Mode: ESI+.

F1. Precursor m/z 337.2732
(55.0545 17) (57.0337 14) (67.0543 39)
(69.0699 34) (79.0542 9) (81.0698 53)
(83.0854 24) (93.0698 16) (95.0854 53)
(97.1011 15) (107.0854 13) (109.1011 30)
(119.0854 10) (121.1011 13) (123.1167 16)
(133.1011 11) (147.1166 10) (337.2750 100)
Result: Composition C21H37O3+; not identified further. RT = 6.7 min

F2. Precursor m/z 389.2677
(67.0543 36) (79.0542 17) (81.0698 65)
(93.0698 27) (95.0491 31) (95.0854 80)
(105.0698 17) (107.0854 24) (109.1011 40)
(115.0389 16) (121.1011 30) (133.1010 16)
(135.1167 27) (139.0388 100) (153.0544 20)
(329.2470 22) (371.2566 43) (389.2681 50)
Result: Assigned ions: 371.2566 C24H35O3+, 139.0388 C7H7O3+, 95.0854 C7H11+, 81.0698 C6H9+. Composition C24H37O4+; not identified further. RT = 6.4 min

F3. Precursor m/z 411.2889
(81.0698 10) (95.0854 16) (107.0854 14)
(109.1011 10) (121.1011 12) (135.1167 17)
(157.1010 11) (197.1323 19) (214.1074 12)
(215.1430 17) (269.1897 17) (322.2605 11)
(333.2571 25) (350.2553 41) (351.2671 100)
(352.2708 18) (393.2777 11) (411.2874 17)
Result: Composition C27H39O3+; not identified further. RT = 6.4 min.
Possible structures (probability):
CC(=O)OC1CCC2(C)C3CCC4(C)C(CC5CCCCC54C(C)=O)C3CC3OC32C1 as [M+H-H2O]+ (15%)
CC(=O)OC1CCC2(C)C(=CCC3C2CCC2(C)C3CC3CC=CCC32C(C)=O)C1 as [M+H]+ (14%)
CC(=O)OC1CC2C3(C)CCCC(C)(C)C3CCC2(C)C2CC=C(C=O)C(C=O)C12C as [M+H-H2O]+ (6%)
none of these (65%)

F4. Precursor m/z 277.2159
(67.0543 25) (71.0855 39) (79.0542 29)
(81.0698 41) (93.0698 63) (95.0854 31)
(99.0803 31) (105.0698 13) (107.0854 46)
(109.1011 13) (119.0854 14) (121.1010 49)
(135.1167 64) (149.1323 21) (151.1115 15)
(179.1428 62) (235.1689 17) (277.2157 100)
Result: Composition C18H29O2+; not identified further. May be an in-source fragment. RT = 6.7 min

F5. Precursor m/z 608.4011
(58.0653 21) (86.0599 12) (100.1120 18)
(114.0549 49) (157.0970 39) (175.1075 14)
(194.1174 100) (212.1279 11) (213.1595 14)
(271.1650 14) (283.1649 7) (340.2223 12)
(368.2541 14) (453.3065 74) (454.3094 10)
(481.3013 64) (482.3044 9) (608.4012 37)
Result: Likely formula C31H53N5O7 ([M+H]+, ion C31H54N5O7+). RT = 6.4 min.
Possible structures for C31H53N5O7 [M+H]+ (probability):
CCC(C)C1NC(=O)C2CCCN2C(=O)C(C(C)CC)OC(=O)CCNC(=O)C(C)N(C)C(=O)C(C(C)CC)N(C)C1=O (7%)
CCC(C)C1N=C(O)C2CCCN2C(=O)C(CC(C)C)OC(=O)CCN=C(O)C(C)N(C)C(=O)C(C(C)CC)N(C)C1=O (6%)
none of these (87%)

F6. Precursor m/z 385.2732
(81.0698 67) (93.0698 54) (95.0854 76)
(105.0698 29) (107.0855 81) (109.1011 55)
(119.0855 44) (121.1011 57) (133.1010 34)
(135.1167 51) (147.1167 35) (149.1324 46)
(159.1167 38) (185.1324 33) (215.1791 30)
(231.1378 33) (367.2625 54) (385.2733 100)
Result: Fragment formulas: 367.2625 C25H35O2+, 109.1011 C8H13+, 107.0855 C8H11+, 95.0854 C7H11+, 93.0698 C7H9+, 81.0698 C6H9+. Composition C25H37O3+; not identified further. RT = 6.6 min

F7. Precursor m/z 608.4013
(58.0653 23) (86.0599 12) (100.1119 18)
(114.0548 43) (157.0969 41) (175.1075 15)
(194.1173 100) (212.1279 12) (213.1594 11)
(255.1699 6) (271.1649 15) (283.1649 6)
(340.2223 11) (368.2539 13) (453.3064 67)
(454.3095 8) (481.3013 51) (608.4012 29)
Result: Main product ions: 481.3013 C24H41N4O6+, 453.3064 C23H41N4O5+, 194.1173 C11H16NO2+, 157.0969 C7H13N2O2+, 114.0548 C5H8NO2+, 58.0653 C3H8N+. Likely formula C31H53N5O7 ([M+H]+, ion C31H54N5O7+). RT = 6.6 min.
Possible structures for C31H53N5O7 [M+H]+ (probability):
CCC(C)C1NC(=O)C2CCCN2C(=O)C(C(C)CC)OC(=O)CCNC(=O)C(C)N(C)C(=O)C(C(C)CC)N(C)C1=O (7%)
CCC(C)C1N=C(O)C2CCCN2C(=O)C(CC(C)C)OC(=O)CCN=C(O)C(C)N(C)C(=O)C(C(C)CC)N(C)C1=O (6%)
none of these (87%)

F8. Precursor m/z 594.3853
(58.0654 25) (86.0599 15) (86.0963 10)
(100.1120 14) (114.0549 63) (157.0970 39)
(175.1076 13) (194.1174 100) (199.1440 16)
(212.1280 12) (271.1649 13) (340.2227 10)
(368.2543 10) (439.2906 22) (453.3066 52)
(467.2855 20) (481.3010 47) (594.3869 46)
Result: Likely formula C30H51N5O7 ([M+H]+, ion C30H52N5O7+). Likely class: Peptidomimetics. RT = 6.5 min.
Possible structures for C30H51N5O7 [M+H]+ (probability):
Destruxin B, CCC(C)C1N=C(O)C2CCCN2C(=O)C(CC(C)C)OC(=O)CCN=C(O)C(C)N(C)C(=O)C(C(C)C)N(C)C1=O (10%)
Bursaphelocide-B, CCC(C)C1N=C(O)C2CCCN2C(=O)C(C(C)CC)OC(=O)CCN=C(O)C(C)N(C)C(=O)C(C(C)C)N(C)C1=O (5%)
none of these (85%)

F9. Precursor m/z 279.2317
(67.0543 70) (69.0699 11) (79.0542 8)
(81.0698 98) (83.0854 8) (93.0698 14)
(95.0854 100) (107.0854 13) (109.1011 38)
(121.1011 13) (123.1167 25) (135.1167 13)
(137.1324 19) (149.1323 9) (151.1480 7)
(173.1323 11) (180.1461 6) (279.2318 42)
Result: Composition C18H31O2+; not identified further. RT = 6.7 min

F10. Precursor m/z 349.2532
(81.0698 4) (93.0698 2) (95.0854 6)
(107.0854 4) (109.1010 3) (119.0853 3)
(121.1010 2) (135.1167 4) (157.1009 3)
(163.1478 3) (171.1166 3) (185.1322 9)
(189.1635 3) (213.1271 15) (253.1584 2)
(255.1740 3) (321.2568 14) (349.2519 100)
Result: Fragments: 321.2568 C24H33+, 213.1271 C15H17O+, 185.1322 C14H17+, 95.0854 C7H11+. Composition C25H33O+; not identified further. RT = 6.5 min

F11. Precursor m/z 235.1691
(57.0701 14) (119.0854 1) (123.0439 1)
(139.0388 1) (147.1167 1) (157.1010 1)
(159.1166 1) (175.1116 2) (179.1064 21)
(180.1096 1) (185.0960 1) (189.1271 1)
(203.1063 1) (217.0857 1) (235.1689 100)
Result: Likely formula C15H22O2 ([M+H]+, ion C15H23O2+). RT = 6.5 min.
Possible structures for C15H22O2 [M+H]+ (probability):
3,5-Ditert-butyl-4-hydroxybenzaldehyde, CC(C)(C)c1cc(C=O)cc(C(C)(C)C)c1O (37%)
3,5-Di-tert-butylsalicylaldehyde, CC(C)(C)c1cc(C=O)c(O)c(C(C)(C)C)c1 (19%)
3,5-Di-tert-butylbenzoic acid, CC(C)(C)c1cc(C(=O)O)cc(C(C)(C)C)c1 (4%)
none of these (40%)

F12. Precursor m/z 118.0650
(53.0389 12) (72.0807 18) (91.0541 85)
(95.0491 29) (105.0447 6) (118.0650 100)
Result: Composition C8H8N+; not identified further. RT = 6.7 min

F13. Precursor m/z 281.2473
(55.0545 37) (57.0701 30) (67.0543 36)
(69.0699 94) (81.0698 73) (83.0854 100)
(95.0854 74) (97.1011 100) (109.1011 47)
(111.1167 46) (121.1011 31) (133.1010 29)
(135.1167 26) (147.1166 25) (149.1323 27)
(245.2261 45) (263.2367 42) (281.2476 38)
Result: Composition C18H33O2+; not identified further. RT = 6.6 min

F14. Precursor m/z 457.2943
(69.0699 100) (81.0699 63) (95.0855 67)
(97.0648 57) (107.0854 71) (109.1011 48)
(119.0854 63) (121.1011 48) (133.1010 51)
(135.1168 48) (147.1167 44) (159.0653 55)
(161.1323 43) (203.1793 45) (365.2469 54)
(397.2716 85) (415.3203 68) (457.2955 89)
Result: Composition C28H41O5+; not identified further. Likely class: Prenol lipids. RT = 6.5 min

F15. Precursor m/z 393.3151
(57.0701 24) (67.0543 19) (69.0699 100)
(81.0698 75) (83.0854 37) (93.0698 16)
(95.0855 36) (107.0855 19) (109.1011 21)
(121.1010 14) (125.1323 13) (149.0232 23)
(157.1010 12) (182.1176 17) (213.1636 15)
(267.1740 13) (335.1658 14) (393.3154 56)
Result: Likely formula C28H44O3 ([M+H-2H2O]+, ion C28H41O+). RT = 6.7 min

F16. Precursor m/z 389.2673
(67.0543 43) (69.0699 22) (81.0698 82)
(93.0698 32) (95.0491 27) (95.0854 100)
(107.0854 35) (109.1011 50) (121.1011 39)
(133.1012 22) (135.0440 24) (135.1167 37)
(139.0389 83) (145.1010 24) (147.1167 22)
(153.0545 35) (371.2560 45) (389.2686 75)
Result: Composition C24H37O4+; not identified further. RT = 6.6 min

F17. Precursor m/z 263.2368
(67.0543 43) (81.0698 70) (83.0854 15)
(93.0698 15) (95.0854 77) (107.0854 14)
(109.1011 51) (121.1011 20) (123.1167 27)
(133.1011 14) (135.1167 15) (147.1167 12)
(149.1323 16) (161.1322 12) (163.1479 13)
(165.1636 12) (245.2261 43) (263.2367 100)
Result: Composition C18H31O+; not identified further. RT = 6.5 min

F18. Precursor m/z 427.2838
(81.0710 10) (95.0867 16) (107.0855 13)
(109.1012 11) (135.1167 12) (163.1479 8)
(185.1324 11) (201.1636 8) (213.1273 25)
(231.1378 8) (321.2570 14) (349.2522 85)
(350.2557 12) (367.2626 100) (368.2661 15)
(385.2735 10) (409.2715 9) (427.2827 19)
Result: Composition C27H39O4+; not identified further. RT = 6.6 min

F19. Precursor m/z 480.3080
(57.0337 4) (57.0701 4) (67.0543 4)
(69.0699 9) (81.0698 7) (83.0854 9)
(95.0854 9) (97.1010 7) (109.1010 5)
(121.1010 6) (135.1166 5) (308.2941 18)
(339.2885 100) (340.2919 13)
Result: Fragments: 339.2885 C21H39O3+, 308.2941 C20H38NO+, 83.0854 C6H11+. Level 3: LPE 18:1 | C23H46NO7P | [M+H]+. RT = 6.4 min

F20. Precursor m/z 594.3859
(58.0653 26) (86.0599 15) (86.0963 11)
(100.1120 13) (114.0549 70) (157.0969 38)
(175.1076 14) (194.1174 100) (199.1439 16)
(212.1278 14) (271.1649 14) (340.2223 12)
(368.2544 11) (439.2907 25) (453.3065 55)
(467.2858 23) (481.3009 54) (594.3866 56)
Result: Likely formula C30H51N5O7 ([M+H]+, ion C30H52N5O7+). RT = 6.7 min.
Possible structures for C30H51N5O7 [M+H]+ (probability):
Destruxin B, CCC(C)C1N=C(O)C2CCCN2C(=O)C(CC(C)C)OC(=O)CCN=C(O)C(C)N(C)C(=O)C(C(C)C)N(C)C1=O (10%)
Bursaphelocide-B, CCC(C)C1N=C(O)C2CCCN2C(=O)C(C(C)CC)OC(=O)CCN=C(O)C(C)N(C)C(=O)C(C(C)C)N(C)C1=O (5%)
none of these (85%)

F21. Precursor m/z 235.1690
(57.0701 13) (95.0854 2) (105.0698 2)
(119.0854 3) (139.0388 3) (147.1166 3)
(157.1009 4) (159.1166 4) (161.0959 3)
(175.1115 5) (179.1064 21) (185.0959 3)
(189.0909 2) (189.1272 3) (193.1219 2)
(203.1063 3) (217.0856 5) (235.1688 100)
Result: Likely formula C15H22O2 ([M+H]+, ion C15H23O2+). RT = 6.6 min.
Possible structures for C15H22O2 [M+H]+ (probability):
3,5-Ditert-butyl-4-hydroxybenzaldehyde, CC(C)(C)c1cc(C=O)cc(C(C)(C)C)c1O (37%)
3,5-Di-tert-butylsalicylaldehyde, CC(C)(C)c1cc(C=O)c(O)c(C(C)(C)C)c1 (19%)
3,5-Di-tert-butylbenzoic acid, CC(C)(C)c1cc(C(=O)O)cc(C(C)(C)C)c1 (4%)
none of these (40%)

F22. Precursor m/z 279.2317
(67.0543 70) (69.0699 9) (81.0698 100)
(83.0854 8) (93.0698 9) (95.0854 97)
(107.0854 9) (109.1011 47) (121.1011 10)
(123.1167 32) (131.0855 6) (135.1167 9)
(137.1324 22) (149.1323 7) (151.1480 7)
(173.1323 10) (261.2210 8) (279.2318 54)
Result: Composition C18H31O2+; not identified further. Likely class: Fatty Acyls. RT = 6.5 min

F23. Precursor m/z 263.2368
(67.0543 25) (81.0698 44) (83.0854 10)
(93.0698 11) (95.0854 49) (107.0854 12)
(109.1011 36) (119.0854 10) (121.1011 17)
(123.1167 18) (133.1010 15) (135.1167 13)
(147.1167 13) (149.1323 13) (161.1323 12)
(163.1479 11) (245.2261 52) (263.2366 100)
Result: Peaks explained: 245.2261 C18H29+, 95.0854 C7H11+, 81.0698 C6H9+. Composition C18H31O+; not identified further. RT = 6.7 min

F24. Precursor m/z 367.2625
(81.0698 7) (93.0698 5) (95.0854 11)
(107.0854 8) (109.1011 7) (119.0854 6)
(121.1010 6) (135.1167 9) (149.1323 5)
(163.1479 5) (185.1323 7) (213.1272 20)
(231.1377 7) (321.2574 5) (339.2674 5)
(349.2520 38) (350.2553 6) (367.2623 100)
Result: Composition C25H35O2+; not identified further. RT = 6.6 min

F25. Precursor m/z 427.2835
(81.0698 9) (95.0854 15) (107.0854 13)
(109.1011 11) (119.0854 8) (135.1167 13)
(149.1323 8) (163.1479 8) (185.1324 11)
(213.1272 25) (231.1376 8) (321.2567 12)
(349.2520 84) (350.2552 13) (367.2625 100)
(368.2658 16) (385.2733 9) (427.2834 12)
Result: Composition C27H39O4+; not identified further. RT = 6.4 min

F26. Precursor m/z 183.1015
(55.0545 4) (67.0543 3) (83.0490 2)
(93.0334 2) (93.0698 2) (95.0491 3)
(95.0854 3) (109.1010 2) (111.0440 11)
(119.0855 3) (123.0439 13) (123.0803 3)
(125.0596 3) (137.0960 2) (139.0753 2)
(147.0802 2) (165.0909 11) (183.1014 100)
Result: Likely formula C10H14O3 ([M+H]+, ion C10H15O3+). RT = 6.6 min

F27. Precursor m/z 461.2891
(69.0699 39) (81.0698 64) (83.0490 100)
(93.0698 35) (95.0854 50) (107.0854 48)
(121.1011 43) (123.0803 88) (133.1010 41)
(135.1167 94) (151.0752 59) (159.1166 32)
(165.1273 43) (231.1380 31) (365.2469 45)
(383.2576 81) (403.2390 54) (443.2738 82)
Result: Composition C27H41O6+; not identified further. RT = 6.7 min

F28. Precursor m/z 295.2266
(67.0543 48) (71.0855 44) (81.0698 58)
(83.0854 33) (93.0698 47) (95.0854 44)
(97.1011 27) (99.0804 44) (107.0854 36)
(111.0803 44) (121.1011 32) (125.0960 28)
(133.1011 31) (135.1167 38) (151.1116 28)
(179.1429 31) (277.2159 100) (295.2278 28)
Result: Composition C18H31O3+; not identified further. RT = 6.6 min

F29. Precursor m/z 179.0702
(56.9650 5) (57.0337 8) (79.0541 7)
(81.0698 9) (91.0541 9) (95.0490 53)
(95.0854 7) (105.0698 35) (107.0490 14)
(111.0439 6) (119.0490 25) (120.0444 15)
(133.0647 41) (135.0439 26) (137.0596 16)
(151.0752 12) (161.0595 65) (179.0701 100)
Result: Likely formula C10H10O3 ([M+H]+, ion C10H11O3+). RT = 6.5 min

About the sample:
Organism: Alternaria
Instrument: Q Exactive
Extract: ethyl acetate
Time: 3 weeks
Method: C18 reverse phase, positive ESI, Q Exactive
Material: fungal culture extract
Title: Chemical and Genetic Fungal Diversity
Keywords: LCMS, ALTERNARIA
